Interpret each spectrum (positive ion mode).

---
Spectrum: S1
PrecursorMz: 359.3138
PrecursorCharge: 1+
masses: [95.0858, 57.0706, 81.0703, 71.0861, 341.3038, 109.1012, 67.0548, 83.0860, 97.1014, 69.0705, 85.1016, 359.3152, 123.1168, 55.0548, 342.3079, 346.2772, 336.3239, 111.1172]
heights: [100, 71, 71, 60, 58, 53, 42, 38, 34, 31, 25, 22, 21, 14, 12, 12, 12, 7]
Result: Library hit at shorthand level: MG 18:0 | C21H42O4 | [M+H]+. Branching and the place of the chain on the backbone are not determined. Retention 12.5 min.
Peak assignments: 55.0548 C4H7+ | 57.0706 C4H9+ | 67.0548 C5H7+ | 69.0705 C5H9+ | 71.0861 C5H11+ | 81.0703 C6H9+ | 83.0860 C6H11+ | 85.1016 C6H13+ | 95.0858 C7H11+ | 97.1014 C7H13+ | 109.1012 C8H13+ | 111.1172 C8H15+ | 123.1168 C9H15+ | 341.3038 C21H41O3+ loss of H2O | 359.3152 C21H43O4+ (precursor)

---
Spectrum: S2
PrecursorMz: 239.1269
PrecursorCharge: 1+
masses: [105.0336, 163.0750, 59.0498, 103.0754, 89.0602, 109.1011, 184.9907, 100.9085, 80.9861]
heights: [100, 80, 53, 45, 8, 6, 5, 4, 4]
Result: C13H19O4+; most likely C13H18O4 as [M+H]+. No structure assigned. Retention 13.9 min.
Possible structures for C13H18O4 [M+H]+ (probability): 14% 2-[2-(2-methoxyethoxy)ethoxy]-1-phenylethanone, COCCOCCOCC(=O)c1ccccc1 | 9% 1-(2-hydroxypropoxy)propan-2-yl benzoate, CC(O)COCC(C)OC(=O)c1ccccc1 | 77% none of these
Peak assignments: 59.0498 C3H7O+ | 89.0602 C4H9O2+ | 103.0754 C5H11O2+ | 105.0336 C7H5O+ | 109.1011 C8H13+ | 163.0750 C10H11O2+ loss of C3H8O2

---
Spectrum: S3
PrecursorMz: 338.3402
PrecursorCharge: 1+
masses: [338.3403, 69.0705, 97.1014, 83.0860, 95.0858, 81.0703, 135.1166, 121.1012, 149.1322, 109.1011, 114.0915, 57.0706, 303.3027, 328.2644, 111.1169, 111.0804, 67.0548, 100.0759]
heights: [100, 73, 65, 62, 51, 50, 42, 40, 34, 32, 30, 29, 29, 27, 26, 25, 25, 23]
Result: Composition C22H44NO+; not identified further. Retention 13.8 min.
Peak assignments: 57.0706 C4H9+ | 67.0548 C5H7+ | 69.0705 C5H9+ | 81.0703 C6H9+ | 83.0860 C6H11+ | 95.0858 C7H11+ | 97.1014 C7H13+ | 100.0759 C5H10NO+ | 109.1011 C8H13+ | 111.0804 C7H11O+ | 111.1169 C8H15+ | 114.0915 C6H12NO+ | 121.1012 C9H13+ | 135.1166 C10H15+ | 149.1322 C11H17+ | 303.3027 C22H39+ loss of H2O + NH3 | 338.3403 C22H44NO+ (precursor)

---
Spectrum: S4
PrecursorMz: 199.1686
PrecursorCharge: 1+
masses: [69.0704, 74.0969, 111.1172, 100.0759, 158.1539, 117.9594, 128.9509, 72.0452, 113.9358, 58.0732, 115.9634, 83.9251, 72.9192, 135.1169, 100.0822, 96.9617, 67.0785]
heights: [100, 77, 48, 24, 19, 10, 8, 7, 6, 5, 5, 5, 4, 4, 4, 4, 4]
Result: C12H23O2+; most likely C12H22O2 as [M+H]+. No structure assigned. Retention 11.0 min.
Peak assignments: 69.0704 C5H9+ | 111.1172 C8H15+ loss of C4H8O2 | 135.1169 C10H15+ loss of C2H8O2

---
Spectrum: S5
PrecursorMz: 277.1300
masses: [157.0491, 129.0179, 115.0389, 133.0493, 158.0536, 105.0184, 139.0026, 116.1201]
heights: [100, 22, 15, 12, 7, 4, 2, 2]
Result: No annotation. Retention 11.2 min.

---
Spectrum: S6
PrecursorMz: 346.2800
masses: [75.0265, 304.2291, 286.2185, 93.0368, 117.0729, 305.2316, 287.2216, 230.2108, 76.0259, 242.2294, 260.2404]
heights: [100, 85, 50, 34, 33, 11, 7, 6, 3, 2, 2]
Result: No annotation. Retention 11.5 min.

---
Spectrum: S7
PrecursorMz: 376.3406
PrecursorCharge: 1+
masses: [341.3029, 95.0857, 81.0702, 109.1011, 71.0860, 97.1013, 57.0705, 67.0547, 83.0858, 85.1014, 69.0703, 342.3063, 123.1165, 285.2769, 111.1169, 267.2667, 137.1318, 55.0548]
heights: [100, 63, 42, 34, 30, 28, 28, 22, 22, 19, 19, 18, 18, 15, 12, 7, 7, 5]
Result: C21H42O4, [M+NH4]+: MG 18:0 or an isomer (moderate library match). Retention 12.4 min.
Peak assignments: 71.0860 C5H11+ | 81.0702 C6H9+ | 83.0858 C6H11+ | 85.1014 C6H13+ | 95.0857 C7H11+ | 97.1013 C7H13+ | 109.1011 C8H13+ | 111.1169 C8H15+ | 123.1165 C9H15+ | 137.1318 C10H17+ | 267.2667 C18H35O+ | 285.2769 C18H37O2+ loss of C3H9NO2 | 341.3029 C21H41O3+ loss of H2O + NH3

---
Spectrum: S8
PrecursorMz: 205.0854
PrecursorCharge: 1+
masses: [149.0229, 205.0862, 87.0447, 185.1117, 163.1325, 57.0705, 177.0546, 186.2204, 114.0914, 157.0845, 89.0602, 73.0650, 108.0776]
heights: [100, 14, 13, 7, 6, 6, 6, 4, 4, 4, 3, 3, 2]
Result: Composition C12H13O3+; not identified further. Retention 11.8 min.
Peak assignments: 57.0705 C4H9+ | 87.0447 C4H7O2+ | 149.0229 C8H5O3+ loss of C4H8 | 177.0546 C10H9O3+ loss of C2H4 | 205.0862 C12H13O3+ (precursor)

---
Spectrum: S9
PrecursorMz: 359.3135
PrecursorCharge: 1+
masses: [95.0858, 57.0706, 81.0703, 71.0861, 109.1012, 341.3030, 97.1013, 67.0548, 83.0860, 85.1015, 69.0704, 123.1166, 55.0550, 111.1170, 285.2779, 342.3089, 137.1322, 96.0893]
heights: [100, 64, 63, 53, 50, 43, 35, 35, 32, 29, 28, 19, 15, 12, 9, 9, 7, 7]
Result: MG 18:0, C21H42O4, [M+H]+ (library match). Retention 12.3 min.
Peak assignments: 55.0550 C4H7+ | 57.0706 C4H9+ | 67.0548 C5H7+ | 69.0704 C5H9+ | 71.0861 C5H11+ | 81.0703 C6H9+ | 83.0860 C6H11+ | 85.1015 C6H13+ | 95.0858 C7H11+ | 97.1013 C7H13+ | 109.1012 C8H13+ | 111.1170 C8H15+ | 123.1166 C9H15+ | 137.1322 C10H17+ | 285.2779 C18H37O2+ loss of C3H6O2 | 341.3030 C21H41O3+ loss of H2O

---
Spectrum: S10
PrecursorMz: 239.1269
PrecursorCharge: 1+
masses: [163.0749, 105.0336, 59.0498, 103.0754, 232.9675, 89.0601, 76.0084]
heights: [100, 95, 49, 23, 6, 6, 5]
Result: C13H19O4+; most likely C13H18O4 as [M+H]+. No structure assigned. Retention 12.5 min.
Possible structures for C13H18O4 [M+H]+ (probability): 14% 2-[2-(2-methoxyethoxy)ethoxy]-1-phenylethanone, COCCOCCOCC(=O)c1ccccc1 | 9% 1-(2-hydroxypropoxy)propan-2-yl benzoate, CC(O)COCC(C)OC(=O)c1ccccc1 | 77% none of these
Peak assignments: 59.0498 C3H7O+ | 89.0601 C4H9O2+ | 103.0754 C5H11O2+ | 105.0336 C7H5O+ | 163.0749 C10H11O2+ loss of C3H8O2

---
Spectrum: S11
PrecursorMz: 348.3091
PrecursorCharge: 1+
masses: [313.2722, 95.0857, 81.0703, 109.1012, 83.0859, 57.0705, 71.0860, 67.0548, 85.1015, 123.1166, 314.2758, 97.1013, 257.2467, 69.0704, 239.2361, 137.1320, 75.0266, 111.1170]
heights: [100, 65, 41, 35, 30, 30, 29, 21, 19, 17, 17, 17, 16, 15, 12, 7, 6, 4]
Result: C19H38O4, [M+NH4]+: MG 16:0 or an isomer (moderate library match). Retention 11.4 min.
Peak assignments: 71.0860 C5H11+ | 81.0703 C6H9+ | 83.0859 C6H11+ | 85.1015 C6H13+ | 95.0857 C7H11+ | 97.1013 C7H13+ | 109.1012 C8H13+ | 111.1170 C8H15+ | 123.1166 C9H15+ | 137.1320 C10H17+ | 239.2361 C16H31O+ | 257.2467 C16H33O2+ loss of C3H9NO2 | 313.2722 C19H37O3+ loss of H2O + NH3

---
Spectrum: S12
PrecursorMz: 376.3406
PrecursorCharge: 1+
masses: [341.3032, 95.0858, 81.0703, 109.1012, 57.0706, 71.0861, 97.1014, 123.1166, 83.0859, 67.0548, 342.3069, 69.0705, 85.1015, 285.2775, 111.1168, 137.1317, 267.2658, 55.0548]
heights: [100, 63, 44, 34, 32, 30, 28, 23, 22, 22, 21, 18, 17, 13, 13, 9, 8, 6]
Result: C21H42O4, [M+NH4]+: MG 18:0 or an isomer (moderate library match). Retention 12.6 min.
Peak assignments: 71.0861 C5H11+ | 81.0703 C6H9+ | 83.0859 C6H11+ | 85.1015 C6H13+ | 95.0858 C7H11+ | 97.1014 C7H13+ | 109.1012 C8H13+ | 111.1168 C8H15+ | 123.1166 C9H15+ | 137.1317 C10H17+ | 285.2775 C18H37O2+ loss of C3H9NO2 | 341.3032 C21H41O3+ loss of H2O + NH3

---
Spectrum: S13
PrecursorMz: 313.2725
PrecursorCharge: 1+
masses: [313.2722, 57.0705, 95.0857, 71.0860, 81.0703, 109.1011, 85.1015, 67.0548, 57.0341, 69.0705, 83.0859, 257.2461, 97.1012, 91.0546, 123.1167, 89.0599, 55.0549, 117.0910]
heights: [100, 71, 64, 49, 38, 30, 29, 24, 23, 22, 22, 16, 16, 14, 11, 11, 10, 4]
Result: Composition C19H37O3+; not identified further. Retention 11.2 min.
Peak assignments: 55.0549 C4H7+ | 57.0341 C3H5O+ | 57.0705 C4H9+ | 67.0548 C5H7+ | 69.0705 C5H9+ | 71.0860 C5H11+ | 81.0703 C6H9+ | 83.0859 C6H11+ | 85.1015 C6H13+ | 91.0546 C7H7+ | 95.0857 C7H11+ | 97.1012 C7H13+ | 109.1011 C8H13+ | 117.0910 C6H13O2+ | 123.1167 C9H15+ | 257.2461 C16H33O2+ loss of C3H4O | 313.2722 C19H37O3+ (precursor)

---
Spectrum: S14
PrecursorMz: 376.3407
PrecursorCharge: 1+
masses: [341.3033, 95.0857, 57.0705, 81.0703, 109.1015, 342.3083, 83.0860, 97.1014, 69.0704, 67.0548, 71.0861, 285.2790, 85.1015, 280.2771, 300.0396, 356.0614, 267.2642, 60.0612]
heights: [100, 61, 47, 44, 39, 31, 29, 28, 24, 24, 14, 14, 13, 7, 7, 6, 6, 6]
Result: Tentative: MG 18:0 (C21H42O4, [M+NH4]+). Retention 12.0 min.
Peak assignments: 71.0861 C5H11+ | 81.0703 C6H9+ | 83.0860 C6H11+ | 85.1015 C6H13+ | 95.0857 C7H11+ | 97.1014 C7H13+ | 109.1015 C8H13+ | 285.2790 C18H37O2+ loss of C3H9NO2 | 341.3033 C21H41O3+ loss of H2O + NH3

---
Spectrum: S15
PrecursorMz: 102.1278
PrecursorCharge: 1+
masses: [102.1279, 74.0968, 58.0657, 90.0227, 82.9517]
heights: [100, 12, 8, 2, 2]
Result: C6H16N+; most likely C6H15N as [M+H]+. No structure assigned. Retention 13.7 min.
Possible structures for C6H15N [M+H]+ (probability): 41% Triethylamine, CCN(CC)CC | 26% hexylamine, CCCCCCN | 33% none of these
Peak assignments: 58.0657 C3H8N+ loss of C3H8 | 74.0968 C4H12N+ loss of C2H4 | 102.1279 C6H16N+ (precursor)

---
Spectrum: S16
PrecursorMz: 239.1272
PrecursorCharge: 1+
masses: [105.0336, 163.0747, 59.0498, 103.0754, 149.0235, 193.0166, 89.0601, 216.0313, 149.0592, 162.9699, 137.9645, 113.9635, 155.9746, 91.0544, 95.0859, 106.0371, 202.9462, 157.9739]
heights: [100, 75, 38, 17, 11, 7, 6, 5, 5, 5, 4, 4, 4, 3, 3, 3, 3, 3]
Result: C13H19O4+; most likely C13H18O4 as [M+H]+. No structure assigned. Retention 14.3 min.
Possible structures for C13H18O4 [M+H]+ (probability): 14% 2-[2-(2-methoxyethoxy)ethoxy]-1-phenylethanone, COCCOCCOCC(=O)c1ccccc1 | 9% 1-(2-hydroxypropoxy)propan-2-yl benzoate, CC(O)COCC(C)OC(=O)c1ccccc1 | 77% none of these
Peak assignments: 59.0498 C3H7O+ | 89.0601 C4H9O2+ | 103.0754 C5H11O2+ | 105.0336 C7H5O+ | 149.0592 C9H9O2+ loss of C4H10O2 | 163.0747 C10H11O2+ loss of C3H8O2

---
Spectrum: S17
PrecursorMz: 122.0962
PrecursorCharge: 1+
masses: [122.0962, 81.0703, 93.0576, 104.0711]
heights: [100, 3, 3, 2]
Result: Composition C8H12N+; not identified further. Retention 11.2 min.
Peak assignments: 81.0703 C6H9+ loss of C2H3N | 93.0576 C6H7N+• | 122.0962 C8H12N+ (precursor)

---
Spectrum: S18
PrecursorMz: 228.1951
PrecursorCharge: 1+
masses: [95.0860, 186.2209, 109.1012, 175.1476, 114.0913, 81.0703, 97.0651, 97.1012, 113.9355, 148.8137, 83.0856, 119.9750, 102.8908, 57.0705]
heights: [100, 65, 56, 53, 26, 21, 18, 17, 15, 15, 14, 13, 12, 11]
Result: Composition C13H26NO2+; not identified further. Retention 11.7 min.
Peak assignments: 57.0705 C4H9+ | 81.0703 C6H9+ | 83.0856 C6H11+ | 95.0860 C7H11+ | 97.0651 C6H9O+ | 97.1012 C7H13+ | 109.1012 C8H13+ | 175.1476 C13H19+ loss of 2 H2O + NH3

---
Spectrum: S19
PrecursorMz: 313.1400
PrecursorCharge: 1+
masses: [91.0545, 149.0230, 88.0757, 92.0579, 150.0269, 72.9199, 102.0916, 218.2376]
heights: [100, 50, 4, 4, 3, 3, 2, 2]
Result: [M+H]+ of C19H20O4: Benzyl butyl phthalate, CCCCOC(=O)c1ccccc1C(=O)OCc1ccccc1, or an isomer much like it. Retention 13.7 min.
Possible structures for C19H20O4 [M+H]+ (probability): 47% Benzyl butyl phthalate, CCCCOC(=O)c1ccccc1C(=O)OCc1ccccc1 | 53% none of these
Peak assignments: 91.0545 C7H7+ | 149.0230 C8H5O3+

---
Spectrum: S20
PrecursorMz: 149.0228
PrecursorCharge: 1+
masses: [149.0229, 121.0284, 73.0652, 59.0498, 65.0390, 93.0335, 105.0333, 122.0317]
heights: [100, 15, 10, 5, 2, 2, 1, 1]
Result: Composition C8H5O3+; not identified further. Retention 11.3 min.
Peak assignments: 65.0390 C5H5+ loss of C3O3 | 93.0335 C6H5O+ loss of C2O2 | 105.0333 C7H5O+ loss of CO2 | 121.0284 C7H5O2+ loss of CO | 149.0229 C8H5O3+ (precursor)

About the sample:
Listed for the study as a whole: Bacteria, Fungi
Instrument: Q Exactive Plus
This injection: setting: high humidity chamber (94% relative humidity); material: building material coupon swab
Project: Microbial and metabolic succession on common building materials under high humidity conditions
